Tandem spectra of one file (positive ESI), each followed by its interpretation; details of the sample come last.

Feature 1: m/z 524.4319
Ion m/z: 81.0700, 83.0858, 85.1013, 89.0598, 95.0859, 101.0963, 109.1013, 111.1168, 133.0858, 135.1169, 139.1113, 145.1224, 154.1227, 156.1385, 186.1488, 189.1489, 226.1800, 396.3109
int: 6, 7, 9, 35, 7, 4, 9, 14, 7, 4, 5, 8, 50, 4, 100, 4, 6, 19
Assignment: Best ion formula, uncertain: C31H58NO5+. Elutes at 11.8 min.
Annotated peaks: 81.0700 = C6H9+; 83.0858 = C6H11+; 85.1013 = C6H13+; 95.0859 = C7H11+; 101.0963 = C6H13O+; 109.1013 = C8H13+; 111.1168 = C8H15+; 135.1169 = C10H15+; 139.1113 = C9H15O+; 145.1224 = C8H17O2+; 154.1227 = C9H16NO+; 156.1385 = C9H18NO+; 186.1488 = C10H20NO2+; 189.1489 = C10H21O3+; 226.1800 = C13H24NO2+; 396.3109 = C23H42NO4+

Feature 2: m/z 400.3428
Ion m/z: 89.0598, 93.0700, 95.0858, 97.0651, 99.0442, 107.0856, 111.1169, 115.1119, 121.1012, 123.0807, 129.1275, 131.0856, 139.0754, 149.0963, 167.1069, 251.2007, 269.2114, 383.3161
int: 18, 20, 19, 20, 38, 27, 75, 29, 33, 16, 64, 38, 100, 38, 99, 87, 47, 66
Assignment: Composition C23H46NO4+; not identified further. Elutes at 11.1 min.
Annotated peaks: 93.0700 = C7H9+; 95.0858 = C7H11+; 97.0651 = C6H9O+; 99.0442 = C5H7O2+; 107.0856 = C8H11+; 111.1169 = C8H15+; 115.1119 = C7H15O+; 121.1012 = C9H13+; 123.0807 = C8H11O+; 129.1275 = C8H17O+; 131.0856 = C10H11+; 139.0754 = C8H11O2+; 149.0963 = C10H13O+; 167.1069 = C10H15O2+; 269.2114 = C16H29O3+; 383.3161 = C23H43O4+ (NH3 lost)

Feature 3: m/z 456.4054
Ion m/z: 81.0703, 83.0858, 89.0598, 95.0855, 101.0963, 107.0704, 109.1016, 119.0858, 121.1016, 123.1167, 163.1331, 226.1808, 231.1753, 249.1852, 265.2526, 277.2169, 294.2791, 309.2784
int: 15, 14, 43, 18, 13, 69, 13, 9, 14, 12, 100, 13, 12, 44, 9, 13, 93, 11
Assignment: Best ion formula, uncertain: C27H54NO4+. Elutes at 12.0 min.
Annotated peaks: 81.0703 = C6H9+; 83.0858 = C6H11+; 95.0855 = C7H11+; 101.0963 = C6H13O+; 107.0704 = C4H11O3+; 109.1016 = C8H13+; 119.0858 = C9H11+; 121.1016 = C9H13+; 123.1167 = C9H15+; 163.1331 = C8H19O3+; 226.1808 = C13H24NO2+; 231.1753 = C16H23O+; 249.1852 = C16H25O2+; 265.2526 = C18H33O+; 294.2791 = C19H36NO+; 309.2784 = C20H37O2+

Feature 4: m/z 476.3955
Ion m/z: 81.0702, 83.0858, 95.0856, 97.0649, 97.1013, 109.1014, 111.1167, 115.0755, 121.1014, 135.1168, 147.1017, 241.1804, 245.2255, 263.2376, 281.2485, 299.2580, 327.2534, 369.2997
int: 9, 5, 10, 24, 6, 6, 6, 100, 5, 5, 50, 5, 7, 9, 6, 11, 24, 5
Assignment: Likely formula C26H50O6 ([M+NH4]+, ion C26H54NO6+). Likely class: Fatty Acyls. Elutes at 11.8 min.
Annotated peaks: 81.0702 = C6H9+; 83.0858 = C6H11+; 95.0856 = C7H11+; 97.0649 = C6H9O+; 97.1013 = C7H13+; 109.1014 = C8H13+; 111.1167 = C8H15+; 115.0755 = C6H11O2+; 121.1014 = C9H13+; 135.1168 = C10H15+; 147.1017 = C7H15O3+; 241.1804 = C14H25O3+; 299.2580 = C18H35O3+

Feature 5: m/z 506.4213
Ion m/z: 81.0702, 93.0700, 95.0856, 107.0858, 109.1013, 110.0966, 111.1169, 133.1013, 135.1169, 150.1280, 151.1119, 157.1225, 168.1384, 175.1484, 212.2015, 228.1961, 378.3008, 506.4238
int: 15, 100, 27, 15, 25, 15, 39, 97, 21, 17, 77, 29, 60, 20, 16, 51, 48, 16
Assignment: Composition C31H56NO4+; not identified further. Elutes at 11.6 min.
Annotated peaks: 81.0702 = C6H9+; 93.0700 = C7H9+; 95.0856 = C7H11+; 107.0858 = C8H11+; 109.1013 = C8H13+; 110.0966 = C7H12N+; 111.1169 = C8H15+; 133.1013 = C10H13+; 135.1169 = C10H15+; 150.1280 = C10H16N+; 151.1119 = C10H15O+; 157.1225 = C9H17O2+; 168.1384 = C10H18NO+; 175.1484 = C13H19+; 212.2015 = C13H26NO+; 228.1961 = C13H26NO2+; 378.3008 = C23H40NO3+; 506.4238 = C31H56NO4+ precursor

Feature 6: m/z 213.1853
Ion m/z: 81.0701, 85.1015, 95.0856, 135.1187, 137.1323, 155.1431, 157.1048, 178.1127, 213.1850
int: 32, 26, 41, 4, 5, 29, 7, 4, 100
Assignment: Composition C13H25O2+; not identified further. Elutes at 11.7 min.
Annotated peaks: 81.0701 = C6H9+; 85.1015 = C6H13+; 95.0856 = C7H11+; 137.1323 = C10H17+ (C3H8O2 lost); 155.1431 = C10H19O+ (C3H6O lost); 213.1850 = C13H25O2+ precursor

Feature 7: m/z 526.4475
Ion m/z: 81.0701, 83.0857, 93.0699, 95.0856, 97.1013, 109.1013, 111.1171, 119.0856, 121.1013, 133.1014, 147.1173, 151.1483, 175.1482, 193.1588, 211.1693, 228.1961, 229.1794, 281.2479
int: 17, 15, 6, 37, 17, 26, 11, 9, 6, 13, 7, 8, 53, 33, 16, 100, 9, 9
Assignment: Best ion formula, uncertain: C31H60NO5+. This ion alone may not settle the call. Elutes at 11.8 min.
Annotated peaks: 81.0701 = C6H9+; 83.0857 = C6H11+; 93.0699 = C7H9+; 95.0856 = C7H11+; 97.1013 = C7H13+; 109.1013 = C8H13+; 111.1171 = C8H15+; 119.0856 = C9H11+; 121.1013 = C9H13+; 133.1014 = C10H13+; 147.1173 = C11H15+; 151.1483 = C11H19+; 175.1482 = C13H19+; 193.1588 = C13H21O+; 211.1693 = C13H23O2+; 228.1961 = C13H26NO2+; 229.1794 = C13H25O3+; 281.2479 = C18H33O2+

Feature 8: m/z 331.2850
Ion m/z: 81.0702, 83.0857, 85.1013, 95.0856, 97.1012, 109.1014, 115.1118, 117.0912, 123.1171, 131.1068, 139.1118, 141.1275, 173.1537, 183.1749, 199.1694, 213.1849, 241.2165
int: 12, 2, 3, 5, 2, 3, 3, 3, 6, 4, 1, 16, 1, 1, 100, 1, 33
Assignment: Likely formula C19H38O4 ([M+H]+, ion C19H39O4+). Likely class: Fatty Acyls. Elutes at 11.4 min.
Annotated peaks: 81.0702 = C6H9+; 95.0856 = C7H11+; 123.1171 = C9H15+; 141.1275 = C9H17O+; 199.1694 = C12H23O2+; 241.2165 = C15H29O2+ (C4H10O2 lost)

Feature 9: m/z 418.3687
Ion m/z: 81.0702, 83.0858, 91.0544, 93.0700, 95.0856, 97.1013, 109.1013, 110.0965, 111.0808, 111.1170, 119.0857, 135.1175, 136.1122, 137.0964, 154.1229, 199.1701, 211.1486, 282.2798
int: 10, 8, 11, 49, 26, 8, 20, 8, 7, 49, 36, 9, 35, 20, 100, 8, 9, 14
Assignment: Best ion formula, uncertain: C27H48NO2+. Elutes at 11.7 min.
Annotated peaks: 81.0702 = C6H9+; 83.0858 = C6H11+; 91.0544 = C7H7+; 93.0700 = C7H9+; 95.0856 = C7H11+; 97.1013 = C7H13+; 109.1013 = C8H13+; 110.0965 = C7H12N+; 111.0808 = C7H11O+; 111.1170 = C8H15+; 119.0857 = C9H11+; 135.1175 = C10H15+; 136.1122 = C9H14N+; 137.0964 = C9H13O+; 154.1229 = C9H16NO+; 199.1701 = C12H23O2+; 211.1486 = C16H19+; 282.2798 = C18H36NO+

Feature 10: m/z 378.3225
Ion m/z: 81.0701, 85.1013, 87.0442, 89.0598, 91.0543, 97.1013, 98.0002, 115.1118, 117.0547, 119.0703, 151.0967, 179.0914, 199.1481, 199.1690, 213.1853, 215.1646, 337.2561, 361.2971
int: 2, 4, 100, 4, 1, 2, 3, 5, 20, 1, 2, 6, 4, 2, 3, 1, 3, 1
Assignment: Likely formula C20H40O5 ([M+NH4]+, ion C20H44NO5+). Elutes at 11.3 min.
Annotated peaks: 87.0442 = C4H7O2+; 115.1118 = C7H15O+; 117.0547 = C5H9O3+; 179.0914 = C7H15O5+
Candidates for C20H40O5 [M+NH4]+, with the chance of each: 2-[2-(2-dodecoxyethoxy)ethoxy]ethyl acetate, CCCCCCCCCCCCOCCOCCOCCOC(C)=O (0.07); methyl 3-[2-(2-dodecoxyethoxy)ethoxy]propanoate, CCCCCCCCCCCCOCCOCCOCCC(=O)OC (0.04); not listed (0.89)

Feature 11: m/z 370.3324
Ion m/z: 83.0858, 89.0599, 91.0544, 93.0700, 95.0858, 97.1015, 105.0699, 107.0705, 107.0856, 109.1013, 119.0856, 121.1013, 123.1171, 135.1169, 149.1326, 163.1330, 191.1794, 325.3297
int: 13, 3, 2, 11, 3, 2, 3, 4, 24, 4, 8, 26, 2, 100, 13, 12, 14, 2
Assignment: Best ion formula, uncertain: C22H44NO3+. Elutes at 11.7 min.
Annotated peaks: 83.0858 = C6H11+; 93.0700 = C7H9+; 107.0856 = C8H11+; 119.0856 = C9H11+; 121.1013 = C9H13+; 135.1169 = C10H15+; 149.1326 = C11H17+; 163.1330 = C8H19O3+; 191.1794 = C14H23+

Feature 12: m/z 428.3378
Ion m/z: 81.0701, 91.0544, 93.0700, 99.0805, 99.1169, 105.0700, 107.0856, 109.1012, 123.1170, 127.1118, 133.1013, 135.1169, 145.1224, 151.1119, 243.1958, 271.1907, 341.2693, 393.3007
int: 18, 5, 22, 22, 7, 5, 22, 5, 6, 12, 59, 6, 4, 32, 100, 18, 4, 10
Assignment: Likely formula C24H42O5 ([M+NH4]+, ion C24H46NO5+). Elutes at 11.1 min.
Annotated peaks: 81.0701 = C6H9+; 91.0544 = C7H7+; 93.0700 = C7H9+; 99.0805 = C6H11O+; 99.1169 = C7H15+; 105.0700 = C8H9+; 107.0856 = C8H11+; 109.1012 = C8H13+; 123.1170 = C9H15+; 127.1118 = C8H15O+; 133.1013 = C10H13+; 135.1169 = C10H15+; 145.1224 = C8H17O2+; 151.1119 = C10H15O+; 243.1958 = C14H27O3+; 271.1907 = C15H27O4+; 341.2693 = C20H37O4+ (C4H9NO lost); 393.3007 = C24H41O4+ (H2O + NH3 lost)

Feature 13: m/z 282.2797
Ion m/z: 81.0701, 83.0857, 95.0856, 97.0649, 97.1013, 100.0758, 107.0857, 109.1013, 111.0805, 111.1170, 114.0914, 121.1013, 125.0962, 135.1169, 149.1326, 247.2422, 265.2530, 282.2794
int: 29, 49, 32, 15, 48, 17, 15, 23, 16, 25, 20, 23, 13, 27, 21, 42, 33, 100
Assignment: Composition C18H36NO+; not identified further. Likely class: Fatty Acyls. May be an in-source fragment. Elutes at 11.3 min.
Annotated peaks: 81.0701 = C6H9+; 83.0857 = C6H11+; 95.0856 = C7H11+; 97.0649 = C6H9O+; 97.1013 = C7H13+; 100.0758 = C5H10NO+; 107.0857 = C8H11+; 109.1013 = C8H13+; 111.0805 = C7H11O+; 111.1170 = C8H15+; 114.0914 = C6H12NO+; 121.1013 = C9H13+; 125.0962 = C8H13O+; 135.1169 = C10H15+; 149.1326 = C11H17+; 247.2422 = C18H31+ (H2O + NH3 lost); 265.2530 = C18H33O+ (NH3 lost); 282.2794 = C18H36NO+ precursor

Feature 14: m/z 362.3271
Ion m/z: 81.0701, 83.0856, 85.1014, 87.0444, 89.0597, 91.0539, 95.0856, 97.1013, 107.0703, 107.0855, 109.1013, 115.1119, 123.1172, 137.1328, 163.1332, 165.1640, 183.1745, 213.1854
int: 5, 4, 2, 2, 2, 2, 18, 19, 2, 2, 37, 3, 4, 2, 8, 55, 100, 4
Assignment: Likely formula C20H40O4 ([M+NH4]+, ion C20H44NO4+). Elutes at 11.3 min.
Annotated peaks: 81.0701 = C6H9+; 95.0856 = C7H11+; 97.1013 = C7H13+; 109.1013 = C8H13+; 163.1332 = C8H19O3+; 165.1640 = C12H21+; 183.1745 = C12H23O+

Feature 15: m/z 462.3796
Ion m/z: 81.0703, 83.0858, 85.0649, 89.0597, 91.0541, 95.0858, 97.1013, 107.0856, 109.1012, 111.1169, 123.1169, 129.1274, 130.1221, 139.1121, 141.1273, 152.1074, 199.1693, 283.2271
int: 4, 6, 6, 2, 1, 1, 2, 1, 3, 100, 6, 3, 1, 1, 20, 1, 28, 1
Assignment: Likely formula C25H48O6 ([M+NH4]+, ion C25H52NO6+). Elutes at 11.8 min.
Annotated peaks: 83.0858 = C6H11+; 85.0649 = C5H9O+; 111.1169 = C8H15+; 123.1169 = C9H15+; 141.1273 = C9H17O+; 199.1693 = C12H23O2+

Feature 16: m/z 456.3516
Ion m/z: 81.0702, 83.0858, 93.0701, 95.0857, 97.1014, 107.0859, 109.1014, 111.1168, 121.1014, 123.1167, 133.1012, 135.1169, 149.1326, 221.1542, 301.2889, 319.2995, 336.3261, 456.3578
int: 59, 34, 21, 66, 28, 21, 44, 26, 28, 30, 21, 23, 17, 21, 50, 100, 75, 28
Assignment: Best ion formula, uncertain: C26H50NO3S+. Elutes at 11.6 min.
Annotated peaks: 81.0702 = C6H9+; 83.0858 = C6H11+; 93.0701 = C7H9+; 95.0857 = C7H11+; 97.1014 = C7H13+; 107.0859 = C8H11+; 109.1014 = C8H13+; 111.1168 = C8H15+; 121.1014 = C9H13+; 123.1167 = C9H15+; 133.1012 = C10H13+; 135.1169 = C10H15+; 149.1326 = C11H17+; 221.1542 = C14H21O2+; 301.2889 = C22H37+; 319.2995 = C22H39O+; 336.3261 = C22H42NO+

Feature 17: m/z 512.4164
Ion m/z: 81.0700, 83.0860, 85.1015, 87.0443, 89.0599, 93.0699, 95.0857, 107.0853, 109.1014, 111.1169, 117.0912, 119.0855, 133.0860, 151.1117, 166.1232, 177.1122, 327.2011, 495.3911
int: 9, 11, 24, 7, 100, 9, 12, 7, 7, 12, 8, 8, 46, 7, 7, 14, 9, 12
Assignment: Likely formula C26H54O8 ([M+NH4]+, ion C26H58NO8+). Likely class: Organooxygen compounds. Elutes at 11.7 min.
Annotated peaks: 81.0700 = C6H9+; 83.0860 = C6H11+; 85.1015 = C6H13+; 87.0443 = C4H7O2+; 89.0599 = C4H9O2+; 93.0699 = C7H9+; 95.0857 = C7H11+; 107.0853 = C8H11+; 109.1014 = C8H13+; 111.1169 = C8H15+; 117.0912 = C6H13O2+; 119.0855 = C9H11+; 133.0860 = C6H13O3+; 151.1117 = C10H15O+; 166.1232 = C10H16NO+; 177.1122 = C8H17O4+; 327.2011 = C14H31O8+
Candidates for C26H54O8 [M+NH4]+, with the chance of each: Dodecylheptaglycol, CCCCCCCCCCCCOCCOCCOCCOCCOCCOCCOCCO (0.30); not listed (0.70)

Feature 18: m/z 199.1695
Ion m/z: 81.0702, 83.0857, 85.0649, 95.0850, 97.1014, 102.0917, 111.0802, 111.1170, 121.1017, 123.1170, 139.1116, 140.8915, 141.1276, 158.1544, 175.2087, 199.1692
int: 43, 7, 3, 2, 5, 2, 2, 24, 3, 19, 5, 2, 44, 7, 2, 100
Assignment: Composition C12H23O2+; not identified further. Elutes at 11.5 min.
Annotated peaks: 81.0702 = C6H9+; 83.0857 = C6H11+; 85.0649 = C5H9O+; 95.0850 = C7H11+; 97.1014 = C7H13+; 111.0802 = C7H11O+ (C5H12O lost); 111.1170 = C8H15+ (C4H8O2 lost); 121.1017 = C9H13+ (C3H10O2 lost); 123.1170 = C9H15+ (C3H8O2 lost); 139.1116 = C9H15O+ (C3H8O lost); 141.1276 = C9H17O+ (C3H6O lost); 199.1692 = C12H23O2+ precursor

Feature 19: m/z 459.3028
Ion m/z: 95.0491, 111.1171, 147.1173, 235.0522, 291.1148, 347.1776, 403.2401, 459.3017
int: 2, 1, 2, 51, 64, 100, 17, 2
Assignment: Composition C28H44O3P+; not identified further. Elutes at 11.9 min.
Annotated peaks: 235.0522 = C12H12O3P+; 291.1148 = C16H20O3P+; 347.1776 = C20H28O3P+; 403.2401 = C24H36O3P+ (C4H8 lost); 459.3017 = C28H44O3P+ precursor

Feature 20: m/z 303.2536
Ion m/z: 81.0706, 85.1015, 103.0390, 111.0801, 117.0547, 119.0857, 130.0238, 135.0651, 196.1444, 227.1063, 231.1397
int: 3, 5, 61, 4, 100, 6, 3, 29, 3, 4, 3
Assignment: Likely formula C17H34O4 ([M+H]+, ion C17H35O4+). Elutes at 11.3 min.
Annotated peaks: 85.1015 = C6H13+; 103.0390 = C4H7O3+; 117.0547 = C5H9O3+; 119.0857 = C9H11+; 135.0651 = C5H11O4+

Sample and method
Source given for the study: environmental samples
Instrument: Q Exactive
Preparation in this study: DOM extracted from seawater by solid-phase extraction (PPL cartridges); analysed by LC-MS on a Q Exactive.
Extract: solid-phase extraction (PPL)
Setting: coral reef
Material: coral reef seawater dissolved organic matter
Method: Q Exactive LC-MS
Dataset: DOM - Curacao Coral Reef
Tags: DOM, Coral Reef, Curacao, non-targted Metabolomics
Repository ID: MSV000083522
